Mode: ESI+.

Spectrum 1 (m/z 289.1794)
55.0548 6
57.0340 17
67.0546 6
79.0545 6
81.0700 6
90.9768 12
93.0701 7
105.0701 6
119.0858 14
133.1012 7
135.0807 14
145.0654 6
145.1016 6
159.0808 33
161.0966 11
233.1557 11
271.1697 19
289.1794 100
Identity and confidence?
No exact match. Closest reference: FA 18:4;O ([M+H-H2O]+ 275.2006), shifted by +13.9793 (+O -H2). Ion formula C18H25O3+. The link is tentative. Retention 293 s.
Peaks: m/z 55.0548 C4H7+ | m/z 57.0340 C3H5O+ | m/z 67.0546 C5H7+ | m/z 79.0545 C6H7+ | m/z 81.0700 C6H9+ | m/z 93.0701 C7H9+ | m/z 105.0701 C8H9+ | m/z 119.0858 C9H11+ | m/z 133.1012 C10H13+ | m/z 135.0807 C9H11O+ | m/z 145.0654 C10H9O+ | m/z 145.1016 C11H13+ | m/z 159.0808 C11H11O+ | m/z 161.0966 C11H13O+ | m/z 271.1697 C18H23O2+ | m/z 289.1794 precursor

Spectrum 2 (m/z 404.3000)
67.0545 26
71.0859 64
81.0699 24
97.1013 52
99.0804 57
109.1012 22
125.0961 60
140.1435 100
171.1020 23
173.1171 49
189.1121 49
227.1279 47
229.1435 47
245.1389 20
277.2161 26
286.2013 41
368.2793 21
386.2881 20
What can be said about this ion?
Best ion formula, uncertain: C21H42NO6+. Retention 312 s.
Peaks: m/z 67.0545 C5H7+ | m/z 71.0859 C5H11+ | m/z 81.0699 C6H9+ | m/z 97.1013 C7H13+ | m/z 99.0804 C6H11O+ | m/z 109.1012 C8H13+ | m/z 125.0961 C8H13O+ | m/z 140.1435 C9H18N+ | m/z 171.1020 C9H15O3+ | m/z 173.1171 C9H17O3+ | m/z 189.1121 C9H17O4+ | m/z 229.1435 C12H21O4+ | m/z 245.1389 C12H21O5+ | m/z 277.2161 C18H29O2+ | m/z 286.2013 C15H28NO4+ | m/z 368.2793 C21H38NO4+

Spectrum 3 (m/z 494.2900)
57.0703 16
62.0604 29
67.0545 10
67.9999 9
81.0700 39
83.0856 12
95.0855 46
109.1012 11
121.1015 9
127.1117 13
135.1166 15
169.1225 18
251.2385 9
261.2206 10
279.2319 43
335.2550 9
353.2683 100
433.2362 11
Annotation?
[M+H]+ of PE 18:1, C23H44NO8P. Retention 316 s.
Peaks: m/z 57.0703 C4H9+ | m/z 62.0604 C2H8NO+ | m/z 67.0545 C5H7+ | m/z 81.0700 C6H9+ | m/z 83.0856 C6H11+ | m/z 95.0855 C7H11+ | m/z 109.1012 C8H13+ | m/z 121.1015 C9H13+ | m/z 127.1117 C8H15O+ | m/z 135.1166 C10H15+ | m/z 169.1225 C10H17O2+ | m/z 261.2206 C18H29O+ | m/z 279.2319 C18H31O2+ | m/z 353.2683 C21H37O4+ | m/z 433.2362 C21H38O7P+

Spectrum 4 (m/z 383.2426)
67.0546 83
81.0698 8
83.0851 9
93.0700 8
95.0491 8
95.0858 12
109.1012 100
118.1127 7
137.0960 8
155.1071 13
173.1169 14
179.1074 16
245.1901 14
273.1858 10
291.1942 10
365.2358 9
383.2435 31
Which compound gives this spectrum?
Best ion formula, uncertain: C21H35O6+. Another ion of the same compound would help confirm this. Retention 322 s.
Peaks: m/z 67.0546 C5H7+ | m/z 81.0698 C6H9+ | m/z 83.0851 C6H11+ | m/z 93.0700 C7H9+ | m/z 95.0491 C6H7O+ | m/z 95.0858 C7H11+ | m/z 109.1012 C8H13+ | m/z 137.0960 C9H13O+ | m/z 155.1071 C9H15O2+ | m/z 173.1169 C9H17O3+ | m/z 179.1074 C11H15O2+ | m/z 245.1901 C17H25O+ | m/z 273.1858 C18H25O2+ | m/z 291.1942 C18H27O3+ | m/z 383.2435 precursor

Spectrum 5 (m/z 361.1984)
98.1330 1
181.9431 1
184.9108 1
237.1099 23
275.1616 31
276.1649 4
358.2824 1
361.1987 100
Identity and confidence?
Likely formula C19H30O5 ([M+Na]+, ion C19H30NaO5+). Retention 345 s.
Peaks: m/z 237.1099 C11H18NaO4+ | m/z 275.1616 C15H24NaO3+ | m/z 361.1987 precursor

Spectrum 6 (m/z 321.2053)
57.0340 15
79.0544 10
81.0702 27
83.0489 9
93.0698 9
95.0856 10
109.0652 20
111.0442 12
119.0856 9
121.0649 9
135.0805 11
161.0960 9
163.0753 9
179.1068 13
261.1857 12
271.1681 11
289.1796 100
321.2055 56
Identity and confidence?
Ion formula C19H29O4+; adduct and structure open. Retention 345 s.
Candidates for C19H28O4 [M+H]+, with the chance of each: CCC(=O)C=CC1=C(CCCCCCCC(=O)OC)C(=O)CC1: 0.11 | CCC1=C(C=CC(=O)CCCCCCCC(=O)OC)CCC1=O: 0.08 | something else: 0.81
Peaks: m/z 57.0340 C3H5O+ | m/z 79.0544 C6H7+ | m/z 81.0702 C6H9+ | m/z 83.0489 C5H7O+ | m/z 93.0698 C7H9+ | m/z 95.0856 C7H11+ | m/z 109.0652 C7H9O+ | m/z 111.0442 C6H7O2+ | m/z 119.0856 C9H11+ | m/z 121.0649 C8H9O+ | m/z 135.0805 C9H11O+ | m/z 161.0960 C11H13O+ | m/z 163.0753 C10H11O2+ | m/z 179.1068 C11H15O2+ | m/z 261.1857 C17H25O2+ | m/z 271.1681 C18H23O2+ | m/z 289.1796 C18H25O3+ | m/z 321.2055 precursor

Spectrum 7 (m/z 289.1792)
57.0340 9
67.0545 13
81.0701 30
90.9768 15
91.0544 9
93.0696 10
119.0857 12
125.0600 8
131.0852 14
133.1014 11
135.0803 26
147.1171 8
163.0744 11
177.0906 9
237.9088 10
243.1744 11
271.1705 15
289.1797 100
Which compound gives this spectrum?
Ion formula C18H25O3+; adduct and structure open. Retention 346 s.
Peaks: m/z 57.0340 C3H5O+ | m/z 67.0545 C5H7+ | m/z 81.0701 C6H9+ | m/z 91.0544 C7H7+ | m/z 93.0696 C7H9+ | m/z 119.0857 C9H11+ | m/z 125.0600 C7H9O2+ | m/z 131.0852 C10H11+ | m/z 133.1014 C10H13+ | m/z 135.0803 C9H11O+ | m/z 147.1171 C11H15+ | m/z 177.0906 C11H13O2+ | m/z 243.1744 C17H23O+ | m/z 271.1705 C18H23O2+ | m/z 289.1797 precursor

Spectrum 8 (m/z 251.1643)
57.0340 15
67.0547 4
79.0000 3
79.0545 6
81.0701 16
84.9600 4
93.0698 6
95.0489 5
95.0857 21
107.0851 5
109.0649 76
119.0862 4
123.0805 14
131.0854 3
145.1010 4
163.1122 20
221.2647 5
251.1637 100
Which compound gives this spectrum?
Ion formula C15H23O3+; adduct and structure open. Retention 348 s.
Peaks: m/z 57.0340 C3H5O+ | m/z 67.0547 C5H7+ | m/z 79.0545 C6H7+ | m/z 81.0701 C6H9+ | m/z 93.0698 C7H9+ | m/z 95.0489 C6H7O+ | m/z 95.0857 C7H11+ | m/z 107.0851 C8H11+ | m/z 109.0649 C7H9O+ | m/z 119.0862 C9H11+ | m/z 123.0805 C8H11O+ | m/z 131.0854 C10H11+ | m/z 145.1010 C11H13+ | m/z 163.1122 C11H15O+ | m/z 251.1637 precursor

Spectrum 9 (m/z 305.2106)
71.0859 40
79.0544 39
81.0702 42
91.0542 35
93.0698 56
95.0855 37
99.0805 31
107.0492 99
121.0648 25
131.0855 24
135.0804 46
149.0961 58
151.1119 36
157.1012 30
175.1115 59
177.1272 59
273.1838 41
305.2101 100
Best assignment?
Ion formula C19H29O3+; adduct and structure open. Retention 360 s.
Peaks: m/z 71.0859 C5H11+ | m/z 79.0544 C6H7+ | m/z 81.0702 C6H9+ | m/z 91.0542 C7H7+ | m/z 93.0698 C7H9+ | m/z 95.0855 C7H11+ | m/z 99.0805 C6H11O+ | m/z 107.0492 C7H7O+ | m/z 121.0648 C8H9O+ | m/z 131.0855 C10H11+ | m/z 135.0804 C9H11O+ | m/z 149.0961 C10H13O+ | m/z 151.1119 C10H15O+ | m/z 157.1012 C12H13+ | m/z 175.1115 C12H15O+ | m/z 177.1272 C12H17O+ | m/z 273.1838 C18H25O2+ | m/z 305.2101 precursor

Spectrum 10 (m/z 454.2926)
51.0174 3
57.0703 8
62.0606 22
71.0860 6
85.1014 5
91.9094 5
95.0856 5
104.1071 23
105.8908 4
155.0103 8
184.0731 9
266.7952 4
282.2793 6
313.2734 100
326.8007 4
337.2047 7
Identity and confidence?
Ion formula C21H45NO7P+; adduct and structure open. Retention 373 s.
Peaks: m/z 57.0703 C4H9+ | m/z 62.0606 C2H8NO+ | m/z 71.0860 C5H11+ | m/z 85.1014 C6H13+ | m/z 95.0856 C7H11+ | m/z 104.1071 C5H14NO+ | m/z 155.0103 C3H8O5P+ | m/z 184.0731 C5H15NO4P+ | m/z 282.2793 C18H36NO+ | m/z 313.2734 C19H37O3+

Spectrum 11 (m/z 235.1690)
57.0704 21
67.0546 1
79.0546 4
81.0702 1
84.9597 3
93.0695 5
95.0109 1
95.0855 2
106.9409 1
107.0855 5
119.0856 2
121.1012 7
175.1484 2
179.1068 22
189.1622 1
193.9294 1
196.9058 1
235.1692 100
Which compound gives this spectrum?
Ion formula C15H23O2+; adduct and structure open. Retention 378 s.
Peaks: m/z 57.0704 C4H9+ | m/z 67.0546 C5H7+ | m/z 79.0546 C6H7+ | m/z 81.0702 C6H9+ | m/z 93.0695 C7H9+ | m/z 95.0855 C7H11+ | m/z 107.0855 C8H11+ | m/z 119.0856 C9H11+ | m/z 121.1012 C9H13+ | m/z 175.1484 C13H19+ | m/z 179.1068 C11H15O2+ | m/z 235.1692 precursor

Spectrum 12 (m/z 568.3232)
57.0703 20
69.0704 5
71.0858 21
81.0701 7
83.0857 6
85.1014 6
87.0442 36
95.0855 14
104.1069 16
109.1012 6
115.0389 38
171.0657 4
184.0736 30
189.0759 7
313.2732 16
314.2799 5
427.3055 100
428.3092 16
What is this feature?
Ion formula C26H51NO10P+; adduct and structure open. Likely class: Glycerophospholipids. Retention 382 s.
Peaks: m/z 57.0703 C4H9+ | m/z 69.0704 C5H9+ | m/z 71.0858 C5H11+ | m/z 81.0701 C6H9+ | m/z 83.0857 C6H11+ | m/z 85.1014 C6H13+ | m/z 87.0442 C4H7O2+ | m/z 95.0855 C7H11+ | m/z 104.1069 C5H14NO+ | m/z 109.1012 C8H13+ | m/z 115.0389 C5H7O3+ | m/z 171.0657 C8H11O4+ | m/z 184.0736 C5H15NO4P+ | m/z 189.0759 C8H13O5+ | m/z 313.2732 C19H37O3+ | m/z 427.3055 C24H43O6+

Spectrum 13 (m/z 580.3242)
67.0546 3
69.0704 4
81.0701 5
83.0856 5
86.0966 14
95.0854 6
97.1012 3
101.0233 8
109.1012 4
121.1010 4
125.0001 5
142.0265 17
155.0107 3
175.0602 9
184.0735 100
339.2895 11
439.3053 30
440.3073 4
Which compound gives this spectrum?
Ion formula C27H51NO10P+; adduct and structure open. Likely class: Glycerophospholipids. Retention 390 s.
Peaks: m/z 69.0704 C5H9+ | m/z 81.0701 C6H9+ | m/z 83.0856 C6H11+ | m/z 86.0966 C5H12N+ | m/z 95.0854 C7H11+ | m/z 101.0233 C4H5O3+ | m/z 109.1012 C8H13+ | m/z 125.0001 C2H6O4P+ | m/z 142.0265 C2H9NO4P+ | m/z 175.0602 C7H11O5+ | m/z 184.0735 C5H15NO4P+ | m/z 339.2895 C21H39O3+ | m/z 439.3053 C25H43O6+

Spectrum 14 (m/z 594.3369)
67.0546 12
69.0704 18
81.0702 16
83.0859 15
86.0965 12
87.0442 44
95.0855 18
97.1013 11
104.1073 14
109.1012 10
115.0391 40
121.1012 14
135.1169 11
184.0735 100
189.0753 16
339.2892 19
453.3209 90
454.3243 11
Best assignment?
Ion formula C28H53NO10P+; adduct and structure open. Likely class: Glycerophospholipids. Retention 391 s.
Peaks: m/z 67.0546 C5H7+ | m/z 69.0704 C5H9+ | m/z 81.0702 C6H9+ | m/z 83.0859 C6H11+ | m/z 86.0965 C5H12N+ | m/z 87.0442 C4H7O2+ | m/z 95.0855 C7H11+ | m/z 97.1013 C7H13+ | m/z 104.1073 C5H14NO+ | m/z 109.1012 C8H13+ | m/z 115.0391 C5H7O3+ | m/z 121.1012 C9H13+ | m/z 135.1169 C10H15+ | m/z 184.0735 C5H15NO4P+ | m/z 189.0753 C8H13O5+ | m/z 339.2892 C21H39O3+ | m/z 453.3209 C26H45O6+

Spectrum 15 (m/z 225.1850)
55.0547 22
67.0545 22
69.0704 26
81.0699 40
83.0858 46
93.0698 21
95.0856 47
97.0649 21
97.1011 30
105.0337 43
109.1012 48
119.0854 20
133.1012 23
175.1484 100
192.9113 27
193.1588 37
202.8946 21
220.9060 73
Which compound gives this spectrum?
Ion formula C14H25O2+; adduct and structure open. Retention 392 s.
Peaks: m/z 55.0547 C4H7+ | m/z 67.0545 C5H7+ | m/z 69.0704 C5H9+ | m/z 81.0699 C6H9+ | m/z 83.0858 C6H11+ | m/z 93.0698 C7H9+ | m/z 95.0856 C7H11+ | m/z 97.0649 C6H9O+ | m/z 97.1011 C7H13+ | m/z 109.1012 C8H13+ | m/z 119.0854 C9H11+ | m/z 175.1484 C13H19+ | m/z 193.1588 C13H21O+

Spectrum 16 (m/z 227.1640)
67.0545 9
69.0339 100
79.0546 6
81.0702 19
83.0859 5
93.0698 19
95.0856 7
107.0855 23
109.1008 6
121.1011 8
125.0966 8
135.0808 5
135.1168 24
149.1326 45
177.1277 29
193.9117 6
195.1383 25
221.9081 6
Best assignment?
Ion formula C13H23O3+; adduct and structure open. Retention 420 s.
Peaks: m/z 67.0545 C5H7+ | m/z 69.0339 C4H5O+ | m/z 79.0546 C6H7+ | m/z 81.0702 C6H9+ | m/z 83.0859 C6H11+ | m/z 93.0698 C7H9+ | m/z 95.0856 C7H11+ | m/z 107.0855 C8H11+ | m/z 109.1008 C8H13+ | m/z 121.1011 C9H13+ | m/z 125.0966 C8H13O+ | m/z 135.1168 C10H15+ | m/z 149.1326 C11H17+ | m/z 177.1277 C12H17O+ | m/z 195.1383 C12H19O2+

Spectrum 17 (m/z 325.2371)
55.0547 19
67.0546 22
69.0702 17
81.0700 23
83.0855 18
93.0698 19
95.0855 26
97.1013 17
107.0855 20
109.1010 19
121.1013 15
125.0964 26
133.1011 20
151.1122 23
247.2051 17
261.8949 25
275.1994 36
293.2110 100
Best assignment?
Likely formula C19H32O4 ([M+H]+, ion C19H33O4+). Retention 441 s.
Peaks: m/z 55.0547 C4H7+ | m/z 67.0546 C5H7+ | m/z 69.0702 C5H9+ | m/z 81.0700 C6H9+ | m/z 83.0855 C6H11+ | m/z 93.0698 C7H9+ | m/z 95.0855 C7H11+ | m/z 97.1013 C7H13+ | m/z 107.0855 C8H11+ | m/z 109.1010 C8H13+ | m/z 121.1013 C9H13+ | m/z 125.0964 C8H13O+ | m/z 133.1011 C10H13+ | m/z 151.1122 C10H15O+ | m/z 247.2051 C17H27O+ | m/z 275.1994 C18H27O2+ | m/z 293.2110 C18H29O3+

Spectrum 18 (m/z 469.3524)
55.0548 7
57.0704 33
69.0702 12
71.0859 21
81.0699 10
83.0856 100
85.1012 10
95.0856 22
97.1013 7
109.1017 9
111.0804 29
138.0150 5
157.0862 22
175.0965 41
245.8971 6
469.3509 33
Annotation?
Best ion formula, uncertain: C27H49O6+. Retention 495 s.
Peaks: m/z 55.0548 C4H7+ | m/z 57.0704 C4H9+ | m/z 69.0702 C5H9+ | m/z 71.0859 C5H11+ | m/z 81.0699 C6H9+ | m/z 83.0856 C6H11+ | m/z 85.1012 C6H13+ | m/z 95.0856 C7H11+ | m/z 97.1013 C7H13+ | m/z 109.1017 C8H13+ | m/z 111.0804 C7H11O+ | m/z 157.0862 C8H13O3+ | m/z 175.0965 C8H15O4+ | m/z 469.3509 precursor

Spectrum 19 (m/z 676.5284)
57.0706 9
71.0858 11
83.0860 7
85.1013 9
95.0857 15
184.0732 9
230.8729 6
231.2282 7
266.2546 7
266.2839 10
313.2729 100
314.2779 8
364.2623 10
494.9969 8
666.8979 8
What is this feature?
Ion formula C37H75NO7P+; adduct and structure open. Retention 500 s.
Peaks: m/z 57.0706 C4H9+ | m/z 71.0858 C5H11+ | m/z 83.0860 C6H11+ | m/z 85.1013 C6H13+ | m/z 95.0857 C7H11+ | m/z 184.0732 C5H15NO4P+ | m/z 266.2839 C18H36N+ | m/z 313.2729 C19H37O3+

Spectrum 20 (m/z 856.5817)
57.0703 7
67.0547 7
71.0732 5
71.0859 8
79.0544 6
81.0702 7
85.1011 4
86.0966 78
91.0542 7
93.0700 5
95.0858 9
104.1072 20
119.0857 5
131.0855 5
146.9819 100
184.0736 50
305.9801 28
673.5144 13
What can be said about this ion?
[M+Na]+ of PC 40:6, C48H84NO8P. Retention 522 s.
Peaks: m/z 57.0703 C4H9+ | m/z 67.0547 C5H7+ | m/z 71.0859 C5H11+ | m/z 79.0544 C6H7+ | m/z 81.0702 C6H9+ | m/z 85.1011 C6H13+ | m/z 86.0966 C5H12N+ | m/z 91.0542 C7H7+ | m/z 93.0700 C7H9+ | m/z 95.0858 C7H11+ | m/z 104.1072 C5H14NO+ | m/z 119.0857 C9H11+ | m/z 131.0855 C10H11+ | m/z 146.9819 C2H5NaO4P+

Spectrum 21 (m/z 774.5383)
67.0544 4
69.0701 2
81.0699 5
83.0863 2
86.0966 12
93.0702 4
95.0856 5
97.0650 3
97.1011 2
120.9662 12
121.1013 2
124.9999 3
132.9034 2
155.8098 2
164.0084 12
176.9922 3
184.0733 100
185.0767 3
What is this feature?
Best ion formula, uncertain: C45H77NO7P+. Another ion of the same compound would help confirm this. Retention 523 s.
Peaks: m/z 67.0544 C5H7+ | m/z 81.0699 C6H9+ | m/z 86.0966 C5H12N+ | m/z 93.0702 C7H9+ | m/z 95.0856 C7H11+ | m/z 184.0733 C5H15NO4P+

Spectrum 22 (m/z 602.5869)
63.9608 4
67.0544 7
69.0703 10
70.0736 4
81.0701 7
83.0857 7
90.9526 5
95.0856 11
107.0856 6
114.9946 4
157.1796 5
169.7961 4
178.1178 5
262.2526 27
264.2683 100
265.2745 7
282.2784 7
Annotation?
[M+H-H2O]+ of Cer 18:1;O2/22:1, C40H77NO3 (rule-based lipid annotation). Retention 569 s.
Peaks: m/z 67.0544 C5H7+ | m/z 69.0703 C5H9+ | m/z 81.0701 C6H9+ | m/z 83.0857 C6H11+ | m/z 95.0856 C7H11+ | m/z 107.0856 C8H11+ | m/z 262.2526 C18H32N+ | m/z 264.2683 C18H34N+ | m/z 282.2784 C18H36NO+

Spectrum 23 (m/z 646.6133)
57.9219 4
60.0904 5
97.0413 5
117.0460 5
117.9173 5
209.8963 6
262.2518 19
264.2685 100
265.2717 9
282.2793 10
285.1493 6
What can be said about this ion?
Level 3: Cer 18:1;O2/24:2 | C42H79NO3 | [M+H]+. Retention 570 s.
Peaks: m/z 262.2518 C18H32N+ | m/z 264.2685 C18H34N+ | m/z 282.2793 C18H36NO+

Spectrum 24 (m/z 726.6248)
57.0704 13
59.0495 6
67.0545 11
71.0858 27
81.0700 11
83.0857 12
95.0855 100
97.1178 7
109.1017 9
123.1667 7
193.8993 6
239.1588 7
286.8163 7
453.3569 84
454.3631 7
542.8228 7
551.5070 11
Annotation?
Best ion formula, uncertain: C43H84NO7+. Retention 591 s.
Peaks: m/z 57.0704 C4H9+ | m/z 59.0495 C3H7O+ | m/z 67.0545 C5H7+ | m/z 71.0858 C5H11+ | m/z 81.0700 C6H9+ | m/z 83.0857 C6H11+ | m/z 95.0855 C7H11+ | m/z 109.1017 C8H13+ | m/z 453.3569 C27H49O5+

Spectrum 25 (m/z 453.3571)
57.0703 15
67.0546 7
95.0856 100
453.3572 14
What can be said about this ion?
Ion formula C27H49O5+; adduct and structure open. Retention 599 s.
Peaks: m/z 57.0703 C4H9+ | m/z 67.0546 C5H7+ | m/z 95.0856 C7H11+ | m/z 453.3572 precursor

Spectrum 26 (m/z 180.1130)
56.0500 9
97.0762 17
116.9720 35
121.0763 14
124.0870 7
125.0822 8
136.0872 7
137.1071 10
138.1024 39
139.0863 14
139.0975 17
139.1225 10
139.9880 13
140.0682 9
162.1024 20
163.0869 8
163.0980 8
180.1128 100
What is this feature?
Ion formula C9H14N3O+; adduct and structure open. Retention 706 s.
Peaks: m/z 56.0500 C3H6N+ | m/z 97.0762 C5H9N2+ | m/z 121.0763 C7H9N2+ | m/z 124.0870 C6H10N3+ | m/z 136.0872 C7H10N3+ | m/z 137.1071 C8H13N2+ | m/z 138.1024 C7H12N3+ | m/z 139.0863 C7H11N2O+ | m/z 162.1024 C9H12N3+ | m/z 163.0869 C9H11N2O+ | m/z 180.1128 precursor

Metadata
Organism: Mus musculus
Acquired on: Q Exactive
Preparation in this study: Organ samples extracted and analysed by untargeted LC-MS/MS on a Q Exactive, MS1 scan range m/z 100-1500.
Sex: female
Project: ABX 3D Mouse Plates 22-28
Tags: 3DMouse
